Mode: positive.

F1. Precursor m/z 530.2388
• 124.039 (100) [C6H6NO2+]
• 106.029 (6) [C6H4NO+]
• 96.045 (4)
• 80.050 (5) [C5H6N+]
What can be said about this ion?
Ion formula C28H36NO9+; adduct and structure open. Likely class: Prenol lipids. Energy setting: 27.5.

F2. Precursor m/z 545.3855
• 545.384 (100) [C33H53O6+ (precursor)]
• 527.373 (59) [C33H51O5+]
• 453.336 (14) [C30H45O3+]
• 335.258 (16) [C21H35O3+]
• 301.252 (22) [C21H33O+]
• 267.159 (24) [C15H23O4+]
• 261.222 (13) [C18H29O+]
• 227.127 (16) [C12H19O4+]
• 173.132 (15) [C13H17+]
• 159.117 (19) [C12H15+]
• 147.117 (18) [C11H15+]
• 145.101 (26) [C11H13+]
• 135.117 (16) [C10H15+]
• 133.101 (26) [C10H13+]
• 131.086 (36) [C10H11+]
• 129.070 (15) [C10H9+]
• 125.096 (22) [C8H13O+]
• 121.101 (25) [C9H13+]
• 119.086 (36) [C9H11+]
• 117.070 (21) [C9H9+]
• 109.102 (31) [C8H13+]
• 107.086 (37) [C8H11+]
• 105.070 (85) [C8H9+]
• 97.102 (25) [C7H13+]
• 95.086 (49) [C7H11+]
• 95.050 (28) [C6H7O+]
• 93.070 (51) [C7H9+]
• 91.055 (49) [C7H7+]
• 83.086 (24) [C6H11+]
• 81.070 (76) [C6H9+]
• 81.034 (31) [C5H5O+]
• 79.055 (60) [C6H7+]
• 69.071 (23) [C5H9+]
• 67.055 (85) [C5H7+]
• 57.034 (16) [C3H5O+]
• 55.055 (43) [C4H7+]
What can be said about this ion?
Ion formula C33H53O6+; adduct and structure open. Energy setting: 27.5.

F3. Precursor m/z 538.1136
• 538.108 (9) [C30H20NO9+ (precursor)]
• 521.105 (5)
• 520.103 (100) [C30H18NO8+]
• 434.049 (12)
• 417.040 (3)
• 416.040 (76)
• 402.060 (8)
• 388.045 (15)
• 360.050 (13)
• 332.055 (14) [C19H10NO5+]
• 318.040 (4)
• 316.009 (19)
• 313.181 (3)
• 304.060 (5)
• 297.998 (58)
• 290.046 (4)
• 273.998 (3)
• 255.987 (4)
• 227.993 (4)
• 202.014 (5)
• 131.049 (9) [C9H7O+]
• 103.055 (5) [C8H7+]
Best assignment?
Likely formula C30H19NO9 ([M+H]+, ion C30H20NO9+). Energy setting: 27.5.

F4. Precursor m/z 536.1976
• 299.062 (26) [C9H15O11+]
• 249.061 (13) [C9H13O8+]
• 247.096 (6) [C14H15O4+]
• 231.050 (27) [C9H11O7+]
• 229.086 (7) [C14H13O3+]
• 213.039 (7)
• 205.086 (7) [C12H13O3+]
• 189.039 (11) [C7H9O6+]
• 187.075 (9) [C12H11O2+]
• 178.058 (7)
• 177.055 (41) [C10H9O3+]
• 167.056 (12) [C5H11O6+]
• 163.076 (7) [C10H11O2+]
• 159.029 (12) [C6H7O5+]
• 150.076 (12) [C5H12NO4+]
• 145.049 (40) [C6H9O4+]
• 145.028 (20) [C9H5O2+]
• 133.049 (12) [C5H9O4+]
• 130.050 (8)
• 127.039 (85) [C6H7O3+]
• 121.065 (12) [C8H9O+]
• 117.034 (7) [C8H5O+]
• 115.039 (23) [C5H7O3+]
• 109.029 (30) [C6H5O2+]
• 105.019 (58) [C3H5O4+]
• 99.044 (15) [C5H7O2+]
• 97.029 (74) [C5H5O2+]
• 91.054 (25) [C7H7+]
• 87.045 (12) [C4H7O2+]
• 87.008 (42) [C3H3O3+]
• 85.029 (100) [C4H5O2+]
• 81.034 (30) [C5H5O+]
• 73.029 (9) [C3H5O2+]
• 69.034 (68) [C4H5O+]
• 57.034 (15) [C3H5O+]
• 53.039 (7) [C4H5+]
Which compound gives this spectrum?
Likely formula C22H30O14 ([M+NH4]+, ion C22H34NO14+). Likely class: Organooxygen compounds. Energy setting: 27.5.

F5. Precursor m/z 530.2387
• 407.206 (45) [C22H31O7+]
• 329.174 (14) [C20H25O4+]
• 311.164 (12) [C20H23O3+]
• 221.133 (10) [C17H17+]
• 219.138 (22) [C14H19O2+]
• 201.128 (13) [C14H17O+]
• 195.117 (11) [C15H15+]
• 193.101 (9) [C15H13+]
• 189.127 (18) [C13H17O+]
• 183.117 (9) [C14H15+]
• 181.101 (9) [C14H13+]
• 173.133 (61) [C13H17+]
• 171.117 (16) [C13H15+]
• 169.102 (11) [C13H13+]
• 159.117 (9) [C12H15+]
• 157.101 (15) [C12H13+]
• 155.086 (9) [C12H11+]
• 145.101 (28) [C11H13+]
• 143.085 (17) [C11H11+]
• 131.086 (35) [C10H11+]
• 124.039 (100) [C6H6NO2+]
• 119.086 (16) [C9H11+]
• 117.070 (14) [C9H9+]
• 111.044 (84) [C6H7O2+]
• 107.086 (11) [C8H11+]
• 106.029 (9) [C6H4NO+]
• 105.070 (21) [C8H9+]
• 95.086 (9) [C7H11+]
• 93.070 (8) [C7H9+]
• 91.055 (19) [C7H7+]
• 83.050 (23) [C5H7O+]
• 81.071 (9) [C6H9+]
• 79.055 (12) [C6H7+]
• 69.034 (36) [C4H5O+]
• 67.055 (8) [C5H7+]
• 55.055 (10) [C4H7+]
Which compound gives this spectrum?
Ion formula C28H36NO9+; adduct and structure open. Energy setting: 27.5.

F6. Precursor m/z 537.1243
• 299.061 (3)
• 289.070 (100) [C15H13O6+]
• 288.059 (7)
• 287.054 (11)
• 231.049 (6)
• 171.029 (3)
• 169.013 (52) [C7H5O5+]
• 167.056 (3)
• 159.029 (15) [C6H7O5+]
• 153.018 (8) [C7H5O4+]
• 147.044 (17) [C9H7O2+]
• 145.049 (14) [C6H9O4+]
• 129.018 (3)
• 127.039 (35) [C6H7O3+]
• 119.049 (5) [C8H7O+]
• 109.029 (22) [C6H5O2+]
• 105.019 (14) [C3H5O4+]
• 99.045 (11) [C5H7O2+]
• 97.029 (15) [C5H5O2+]
• 87.008 (17) [C3H3O3+]
• 85.029 (50) [C4H5O2+]
• 81.034 (26) [C5H5O+]
• 73.029 (3)
• 71.050 (3)
• 69.034 (26) [C4H5O+]
• 68.998 (4)
• 61.029 (3)
• 57.034 (4) [C3H5O+]
• 55.019 (6) [C3H3O+]
• 53.039 (8) [C4H5+]
Best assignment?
Likely formula C24H24O14 ([M+H]+, ion C24H25O14+). Likely class: Flavonoids. Energy setting: 27.5.

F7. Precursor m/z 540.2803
• 540.280 (29) [C27H42NO10+ (precursor)]
• 371.185 (53)
• 347.185 (17) [C20H27O5+]
• 329.174 (100) [C20H25O4+]
• 311.164 (62)
• 301.178 (13)
• 287.163 (15)
• 283.168 (15)
• 269.153 (16) [C18H21O2+]
• 265.158 (13) [C19H21O+]
• 251.143 (18) [C18H19O+]
• 227.143 (24) [C16H19O+]
• 223.148 (21) [C17H19+]
• 213.128 (25) [C15H17O+]
• 209.132 (20) [C16H17+]
• 203.143 (51) [C14H19O+]
• 185.132 (80) [C14H17+]
• 175.112 (17) [C12H15O+]
• 173.096 (20) [C12H13O+]
• 171.117 (26) [C13H15+]
• 170.109 (64) [C13H14+•]
• 159.117 (20) [C12H15+]
• 157.101 (38) [C12H13+]
• 156.094 (14) [C12H12+•]
• 145.101 (17) [C11H13+]
• 143.086 (14) [C11H11+]
• 135.080 (19) [C9H11O+]
• 133.101 (66) [C10H13+]
• 127.039 (20) [C6H7O3+]
• 119.086 (33) [C9H11+]
• 109.065 (18) [C7H9O+]
• 107.086 (17) [C8H11+]
• 105.070 (24) [C8H9+]
• 93.070 (14) [C7H9+]
• 91.055 (19) [C7H7+]
• 81.034 (21) [C5H5O+]
Which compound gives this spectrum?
Likely formula C27H38O10 ([M+NH4]+, ion C27H42NO10+). Energy setting: 27.5.

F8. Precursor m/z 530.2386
• 530.238 (5) [C28H36NO9+ (precursor)]
• 124.039 (100) [C6H6NO2+]
• 96.045 (4)
• 80.050 (4) [C5H6N+]
What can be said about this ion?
Ion formula C28H36NO9+; adduct and structure open. Energy setting: 27.5.

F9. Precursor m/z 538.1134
• 538.113 (13) [C30H20NO9+ (precursor)]
• 521.107 (5)
• 520.103 (100) [C30H18NO8+]
• 452.061 (8)
• 434.050 (18) [C22H12NO9+]
• 417.043 (4)
• 416.040 (92)
• 402.060 (7) [C22H12NO7+]
• 388.045 (7)
• 360.050 (17)
• 334.019 (8) [C14H8NO9+]
• 332.055 (15) [C19H10NO5+]
• 318.040 (8)
• 316.009 (15)
• 304.060 (5) [C18H10NO4+]
• 297.998 (30)
• 292.008 (7)
• 290.045 (7)
• 273.998 (7)
• 242.008 (3)
• 218.009 (3)
What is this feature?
Ion formula C30H20NO9+; adduct and structure open. Energy setting: 27.5.

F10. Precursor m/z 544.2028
• 313.091 (8) [C14H17O8+]
• 295.082 (7) [C14H15O7+]
• 169.050 (14) [C8H9O4+]
• 151.039 (100) [C8H7O3+]
• 147.044 (4) [C9H7O2+]
• 137.060 (6) [C8H9O2+]
• 125.060 (4)
• 109.029 (3)
• 93.034 (3)
• 81.034 (5) [C5H5O+]
Annotation?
Likely formula C24H30O13 ([M+NH4]+, ion C24H34NO13+). Likely class: Tannins. Energy setting: 27.5.
Candidates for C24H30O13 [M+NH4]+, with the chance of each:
  COc1cc(C(=O)OCC2OC(Oc3ccc(C(O)C(O)CO)cc3OC)C(O)C(O)C2O)ccc1O (in silico), p=0.13
  COc1cc(C(=O)OCC2OC(OC(CO)C(O)c3ccc(O)c(OC)c3)C(O)C(O)C2O)ccc1O (in silico), p=0.08
  COc1cc(C(=O)OCC2OC(OCC(O)C(O)c3ccc(O)c(OC)c3)C(O)C(O)C2O)ccc1O, p=0.05
  COc1cc(C(=O)OCC2OC(OC34CC5C6(O)CC3(C)OC(O6)C54CO)C(O)C(O)C2O)ccc1O, p=0.03
  other, p=0.71

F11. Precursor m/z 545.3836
• 545.383 (30) [C33H53O6+ (precursor)]
• 527.373 (30) [C33H51O5+]
• 335.258 (24) [C21H35O3+]
• 267.159 (53) [C15H23O4+]
• 261.222 (14) [C18H29O+]
• 193.122 (15) [C12H17O2+]
• 175.112 (14) [C12H15O+]
• 159.116 (9) [C12H15+]
• 157.101 (22) [C12H13+]
• 147.117 (21) [C11H15+]
• 145.101 (15) [C11H13+]
• 135.117 (14) [C10H15+]
• 133.101 (40) [C10H13+]
• 131.086 (26) [C10H11+]
• 129.070 (13) [C10H9+]
• 121.101 (22) [C9H13+]
• 119.086 (33) [C9H11+]
• 117.070 (11) [C9H9+]
• 109.101 (14) [C8H13+]
• 107.086 (25) [C8H11+]
• 107.049 (14) [C7H7O+]
• 105.070 (100) [C8H9+]
• 95.086 (40) [C7H11+]
• 95.049 (24) [C6H7O+]
• 93.070 (67) [C7H9+]
• 91.055 (75) [C7H7+]
• 87.045 (45) [C4H7O2+]
• 83.086 (10) [C6H11+]
• 83.050 (20) [C5H7O+]
• 81.070 (82) [C6H9+]
• 81.034 (15) [C5H5O+]
• 79.055 (72) [C6H7+]
• 69.071 (21) [C5H9+]
• 67.055 (72) [C5H7+]
• 57.034 (14) [C3H5O+]
• 55.055 (25) [C4H7+]
Annotation?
Ion formula C33H53O6+; adduct and structure open. Energy setting: 27.5.

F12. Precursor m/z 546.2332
• 546.236 (9) [C28H36NO10+ (precursor)]
• 423.201 (12) [C22H31O8+]
• 384.115 (7)
• 345.170 (4)
• 250.071 (4)
• 219.138 (7) [C14H19O2+]
• 201.127 (5) [C14H17O+]
• 189.127 (4) [C13H17O+]
• 183.116 (3)
• 173.132 (19) [C13H17+]
• 171.117 (4) [C13H15+]
• 169.101 (4)
• 157.101 (4) [C12H13+]
• 155.085 (3)
• 145.101 (8) [C11H13+]
• 143.085 (5) [C11H11+]
• 131.086 (10) [C10H11+]
• 127.039 (4) [C6H7O3+]
• 124.039 (100) [C6H6NO2+]
• 121.029 (4)
• 119.086 (4)
• 117.070 (3)
• 109.029 (4) [C6H5O2+]
• 107.086 (3)
• 106.029 (8) [C6H4NO+]
• 105.070 (6) [C8H9+]
• 99.044 (4)
• 96.045 (3)
• 91.055 (6) [C7H7+]
• 87.045 (12) [C4H7O2+]
• 81.070 (4) [C6H9+]
• 81.034 (23) [C5H5O+]
• 80.050 (4) [C5H6N+]
• 69.034 (8) [C4H5O+]
Annotation?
Likely formula C28H35NO10 ([M+H]+, ion C28H36NO10+). Energy setting: 27.5.

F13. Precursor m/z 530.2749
• 346.168 (16)
• 331.191 (42) [C20H27O4+]
• 313.179 (100) [C20H25O3+]
• 295.168 (65)
• 277.157 (15)
• 249.165 (28) [C19H21+]
• 220.126 (16) [C17H16+•]
• 207.117 (13) [C16H15+]
• 203.143 (16) [C14H19O+]
• 198.140 (21) [C15H18+•]
• 197.133 (17) [C15H17+]
• 187.147 (20)
• 183.117 (22) [C14H15+]
• 173.133 (18) [C13H17+]
• 171.117 (21) [C13H15+]
• 169.101 (29) [C13H13+]
• 159.117 (38) [C12H15+]
• 157.101 (18) [C12H13+]
• 147.117 (31) [C11H15+]
• 145.101 (30) [C11H13+]
• 133.101 (17) [C10H13+]
• 124.040 (63)
• 121.101 (15) [C9H13+]
• 119.086 (45) [C9H11+]
• 107.086 (15) [C8H11+]
• 105.070 (42) [C8H9+]
• 105.034 (73) [C7H5O+]
• 95.050 (21) [C6H7O+]
• 93.071 (24) [C7H9+]
• 91.055 (20) [C7H7+]
• 81.070 (22) [C6H9+]
• 81.034 (14) [C5H5O+]
• 80.942 (12)
• 79.055 (20) [C6H7+]
• 70.881 (13)
• 67.055 (22) [C5H7+]
Which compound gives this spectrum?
Ion formula C29H40NO8+; adduct and structure open. Energy setting: 27.5.

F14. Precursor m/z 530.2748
• 414.196 (32)
• 413.193 (7)
• 331.190 (63) [C20H27O4+]
• 313.179 (34) [C20H25O3+]
• 303.195 (7)
• 295.169 (11) [C20H23O2+]
• 235.148 (11) [C18H19+]
• 211.148 (10) [C16H19+]
• 207.118 (7) [C16H15+]
• 197.133 (9) [C15H17+]
• 187.148 (100) [C14H19+]
• 183.117 (8) [C14H15+]
• 173.132 (8) [C13H17+]
• 172.125 (9)
• 171.117 (9) [C13H15+]
• 159.117 (18) [C12H15+]
• 157.101 (10) [C12H13+]
• 147.117 (14) [C11H15+]
• 145.101 (53) [C11H13+]
• 143.085 (8) [C11H11+]
• 133.101 (11) [C10H13+]
• 132.102 (14)
• 131.085 (12) [C10H11+]
• 127.039 (7) [C6H7O3+]
• 124.039 (10)
• 119.086 (19) [C9H11+]
• 107.085 (7) [C8H11+]
• 105.070 (25) [C8H9+]
• 105.034 (78) [C7H5O+]
• 95.086 (7) [C7H11+]
• 95.049 (15) [C6H7O+]
• 93.070 (8) [C7H9+]
• 91.055 (9) [C7H7+]
• 81.070 (8) [C6H9+]
• 81.034 (11) [C5H5O+]
• 69.088 (9)
Best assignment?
Likely formula C29H36O8 ([M+NH4]+, ion C29H40NO8+). Energy setting: 27.5.

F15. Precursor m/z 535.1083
• 535.108 (5) [C24H23O14+ (precursor)]
• 288.058 (3)
• 287.055 (100) [C15H11O6+]
• 169.013 (27) [C7H5O5+]
• 91.055 (5) [C7H7+]
What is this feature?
Ion formula C24H23O14+; adduct and structure open. Likely class: Flavonoids. Energy setting: 27.5.
Candidates, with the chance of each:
  Luteolin 7-O-(6''-malonylglucoside), O=C(O)CC(=O)OCC1OC(Oc2cc(O)c3c(=O)cc(-c4ccc(O)c(O)c4)oc3c2)C(O)C(O)C1O as [M+H]+, p=0.29
  O=C(O)CC(=O)OCC1OC(Oc2cc3c(O)cc(O)cc3[o+]c2-c2ccc(O)c(O)c2)C(O)C(O)C1O as [M]+, p=0.12
  other, p=0.59

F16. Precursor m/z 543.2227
• 525.211 (20) [C29H33O9+]
• 469.185 (8) [C26H29O8+]
• 452.179 (5)
• 451.175 (100) [C26H27O7+]
• 433.164 (25) [C26H25O6+]
• 423.180 (17) [C25H27O6+]
• 405.169 (22) [C25H25O5+]
• 387.159 (10)
• 377.173 (5)
• 293.081 (7) [C18H13O4+]
• 281.081 (6) [C17H13O4+]
• 277.086 (11) [C18H13O3+]
• 269.081 (10) [C16H13O4+]
• 267.065 (66) [C16H11O4+]
• 255.065 (24) [C15H11O4+]
• 241.049 (6) [C14H9O4+]
• 239.070 (6) [C15H11O3+]
• 229.049 (6) [C13H9O4+]
• 167.034 (7) [C8H7O4+]
• 163.039 (9) [C9H7O3+]
• 151.039 (5) [C8H7O3+]
• 149.023 (7) [C8H5O3+]
• 147.044 (4) [C9H7O2+]
• 145.028 (7) [C9H5O2+]
• 121.029 (50) [C7H5O2+]
• 119.049 (10) [C8H7O+]
• 107.086 (5) [C8H11+]
• 105.070 (5) [C8H9+]
• 95.086 (5) [C7H11+]
• 95.050 (4) [C6H7O+]
• 93.070 (10) [C7H9+]
• 91.055 (9) [C7H7+]
• 81.071 (12) [C6H9+]
• 79.055 (11) [C6H7+]
• 68.998 (4) [C3HO2+]
• 67.055 (13) [C5H7+]
What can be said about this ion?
Ion formula C29H35O10+; adduct and structure open. Energy setting: 27.5.

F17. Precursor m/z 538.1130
• 521.105 (5)
• 520.102 (100) [C30H18NO8+]
• 434.050 (10) [C22H12NO9+]
• 420.071 (10) [C22H14NO8+]
• 416.040 (57)
• 388.045 (20)
• 360.050 (9)
• 334.019 (10) [C14H8NO9+]
• 332.055 (8) [C19H10NO5+]
• 316.008 (17)
• 304.060 (4) [C18H10NO4+]
• 297.998 (9)
• 292.008 (10)
• 273.998 (9)
• 232.024 (4) [C11H6NO5+]
• 218.008 (4)
• 187.039 (8) [C11H7O3+]
Which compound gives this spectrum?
Ion formula C30H20NO9+; adduct and structure open. Energy setting: 27.5.

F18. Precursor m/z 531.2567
• 531.256 (37) [C27H40NaO9+ (precursor)]
• 443.204 (7) [C23H32NaO7+]
• 421.222 (46) [C23H33O7+]
• 389.195 (7)
• 355.187 (5)
• 329.174 (19) [C20H25O4+]
• 311.164 (10) [C20H23O3+]
• 283.169 (7) [C19H23O2+]
• 265.158 (6) [C19H21O+]
• 221.133 (9) [C17H17+]
• 195.117 (5) [C15H15+]
• 193.101 (5) [C15H13+]
• 191.107 (5) [C12H15O2+]
• 183.117 (5) [C14H15+]
• 181.101 (6) [C14H13+]
• 179.085 (5) [C14H11+]
• 173.133 (12) [C13H17+]
• 171.117 (12) [C13H15+]
• 169.101 (8) [C13H13+]
• 157.101 (9) [C12H13+]
• 155.086 (5) [C12H11+]
• 145.101 (10) [C11H13+]
• 143.086 (7) [C11H11+]
• 143.070 (11) [C7H11O3+]
• 131.086 (8) [C10H11+]
• 119.086 (7) [C9H11+]
• 113.060 (6) [C6H9O2+]
• 111.044 (100) [C6H7O2+]
• 105.070 (7) [C8H9+]
• 93.070 (4) [C7H9+]
• 91.055 (6) [C7H7+]
• 83.050 (22) [C5H7O+]
• 81.034 (4) [C5H5O+]
• 69.034 (33) [C4H5O+]
• 67.055 (5) [C5H7+]
• 55.055 (6) [C4H7+]
What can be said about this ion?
Likely formula C27H40O9 ([M+Na]+, ion C27H40NaO9+). Energy setting: 27.5.

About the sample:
Source given for the study: Scutellaria barbata
Acquired on: Q Exactive
Dataset: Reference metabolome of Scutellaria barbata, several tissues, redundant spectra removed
